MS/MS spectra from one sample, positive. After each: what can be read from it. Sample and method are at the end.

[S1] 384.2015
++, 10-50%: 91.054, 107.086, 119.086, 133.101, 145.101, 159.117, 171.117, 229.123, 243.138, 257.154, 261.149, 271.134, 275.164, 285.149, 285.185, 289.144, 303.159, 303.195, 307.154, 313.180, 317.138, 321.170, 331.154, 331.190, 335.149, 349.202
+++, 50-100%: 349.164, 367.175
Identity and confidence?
Likely formula C19H26O7 ([M+NH4]+, ion C19H30NO7+). Confidence 0.98. Eluted at 447 s.
Peaks:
- 91.054: C7H7+
- 107.086: C8H11+
- 119.086: C9H11+
- 133.101: C10H13+
- 145.101: C11H13+
- 159.117: C12H15+
- 171.117: C13H15+
- 243.138: C16H19O2+ (loss of C3H11NO5)
- 257.154: C17H21O2+ (loss of C2H9NO5)
- 261.149: C16H21O3+ (loss of C3H9NO4)
- 271.134: C17H19O3+ (loss of C2H11NO4)
- 275.164: C17H23O3+ (loss of C2H7NO4)
- 285.149: C18H21O3+ (loss of CH9NO4)
- 289.144: C17H21O4+ (loss of C2H9NO3)
- 303.159: C18H23O4+ (loss of CH7NO3)
- 307.154: C17H23O5+ (loss of C2H7NO2)
- 317.138: C18H21O5+ (loss of CH9NO2)
- 321.170: C18H25O5+ (loss of CH5NO2)
- 331.154: C19H23O5+ (loss of 2 H2O + NH3)
- 335.149: C18H23O6+ (loss of CH7NO)
- 349.164: C19H25O6+ (loss of H2O + NH3)
- 367.175: C19H27O7+ (loss of NH3)

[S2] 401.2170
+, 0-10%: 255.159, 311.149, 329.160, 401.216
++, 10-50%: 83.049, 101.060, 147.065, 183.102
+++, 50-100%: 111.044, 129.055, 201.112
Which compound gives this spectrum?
The ion is C20H33O8+. Likely class: Carboxylic acids and derivatives. Confidence 1.00. Eluted at 447 s.
Peaks:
- 83.049: C5H7O+
- 101.060: C5H9O2+
- 111.044: C6H7O2+
- 129.055: C6H9O3+
- 147.065: C6H11O4+
- 183.102: C10H15O3+
- 201.112: C10H17O4+
- 255.159: C14H23O4+ (loss of C6H10O4)
- 401.216: C20H33O8+ (precursor)

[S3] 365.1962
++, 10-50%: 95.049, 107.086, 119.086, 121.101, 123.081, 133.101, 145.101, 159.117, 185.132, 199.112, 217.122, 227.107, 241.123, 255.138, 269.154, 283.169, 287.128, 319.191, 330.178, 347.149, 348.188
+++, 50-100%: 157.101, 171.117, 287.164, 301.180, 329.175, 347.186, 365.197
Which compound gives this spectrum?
The ion is C20H29O6+. Confidence 1.00. Eluted at 445 s.
Peaks:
- 95.049: C6H7O+
- 107.086: C8H11+
- 119.086: C9H11+
- 121.101: C9H13+
- 123.081: C8H11O+
- 133.101: C10H13+
- 145.101: C11H13+
- 157.101: C12H13+
- 159.117: C12H15+
- 171.117: C13H15+ (loss of C7H14O6)
- 185.132: C14H17+ (loss of C6H12O6)
- 199.112: C14H15O+ (loss of C6H14O5)
- 217.122: C14H17O2+ (loss of C6H12O4)
- 255.138: C17H19O2+ (loss of C3H10O4)
- 269.154: C18H21O2+ (loss of C2H8O4)
- 283.169: C19H23O2+ (loss of CH6O4)
- 287.128: C17H19O4+ (loss of C3H10O2)
- 287.164: C18H23O3+ (loss of C2H6O3)
- 301.180: C19H25O3+ (loss of CH2O2 + H2O)
- 319.191: C19H27O4+ (loss of CH2O2)
- 329.175: C20H25O4+ (loss of 2 H2O)
- 347.186: C20H27O5+ (loss of H2O)
- 365.197: C20H29O6+ (precursor)

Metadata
Source given for the study: environmental samples
Instrument: Q Exactive
Study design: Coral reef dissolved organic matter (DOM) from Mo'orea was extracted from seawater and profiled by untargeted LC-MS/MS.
Setting: coral reef, Mo'orea
Method: Q Exactive LC-MS/MS, PPL extract
Material: seawater DOM (PPL extract)
Project: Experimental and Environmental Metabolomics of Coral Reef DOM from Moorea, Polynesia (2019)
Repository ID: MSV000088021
